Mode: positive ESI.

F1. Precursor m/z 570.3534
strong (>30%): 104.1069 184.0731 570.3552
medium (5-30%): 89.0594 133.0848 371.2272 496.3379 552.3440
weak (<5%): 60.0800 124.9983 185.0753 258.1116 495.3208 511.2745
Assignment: Lipid: LPC 22:5 (C30H52NO7P, [M+H]+). The chain is known only by its carbons and double bonds. Retention time: 377 s.
Assigned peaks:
- 570.3552 C30H53NO7P+ (precursor)
- 552.3440 C30H51NO6P+ (H2O lost)
- 184.0731 C5H15NO4P+
- 104.1069 C5H14NO+

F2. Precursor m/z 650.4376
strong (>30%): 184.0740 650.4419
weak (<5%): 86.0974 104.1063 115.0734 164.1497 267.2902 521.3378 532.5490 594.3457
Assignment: Ion formula C33H65NO9P+; adduct and structure open. Likely class: Glycerophospholipids. Estimated probability 0.98. Retention time: 383 s.
Assigned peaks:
- 650.4419 C33H65NO9P+ (precursor)
- 184.0740 C5H15NO4P+
- 104.1063 C5H14NO+

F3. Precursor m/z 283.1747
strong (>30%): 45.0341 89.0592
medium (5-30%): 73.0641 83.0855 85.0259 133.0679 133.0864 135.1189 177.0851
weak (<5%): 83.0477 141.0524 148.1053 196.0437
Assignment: Hexaethylene glycol, OCCOCCOCCOCCOCCOCCO or a close isomer (C12H26O7, [M+H]+). Estimated probability 0.93. Retention time: 386 s.
Possible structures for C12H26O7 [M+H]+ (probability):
- Hexaethylene glycol, OCCOCCOCCOCCOCCOCCO (0.47)
- something else (0.53)
Assigned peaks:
- 133.0864 C6H13O3+ (C6H14O4 lost)
- 89.0592 C4H9O2+ (C8H18O5 lost)
- 83.0855 C6H11+
- 73.0641 C4H9O+
- 45.0341 C2H5O+

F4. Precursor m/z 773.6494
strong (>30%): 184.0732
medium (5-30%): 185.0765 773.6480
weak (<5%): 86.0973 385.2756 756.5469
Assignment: sphingomyelin; SM 39:1;O2; C44H89N2O6P; [M+H]+. Retention time: 388 s.
Assigned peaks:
- 773.6480 C44H90N2O6P+ (precursor)
- 184.0732 C5H15NO4P+

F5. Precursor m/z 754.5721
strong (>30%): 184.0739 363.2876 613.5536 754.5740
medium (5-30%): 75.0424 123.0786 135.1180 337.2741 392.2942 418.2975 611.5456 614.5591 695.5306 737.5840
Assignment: Ion formula C43H81NO7P+; adduct and structure open. Likely class: Glycerophospholipids. Estimated probability 0.99. Retention time: 390 s.
Assigned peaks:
- 754.5740 C43H81NO7P+ (precursor)
- 613.5536 C41H73O3+ (C2H8NO4P lost)
- 392.2942 C27H38NO+
- 363.2876 C23H39O3+
- 337.2741 C21H37O3+
- 184.0739 C5H15NO4P+

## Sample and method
Source: Homo sapiens
MS platform: 6545 Q-TOF LC/MS
Dose: 10 uL injection
Project: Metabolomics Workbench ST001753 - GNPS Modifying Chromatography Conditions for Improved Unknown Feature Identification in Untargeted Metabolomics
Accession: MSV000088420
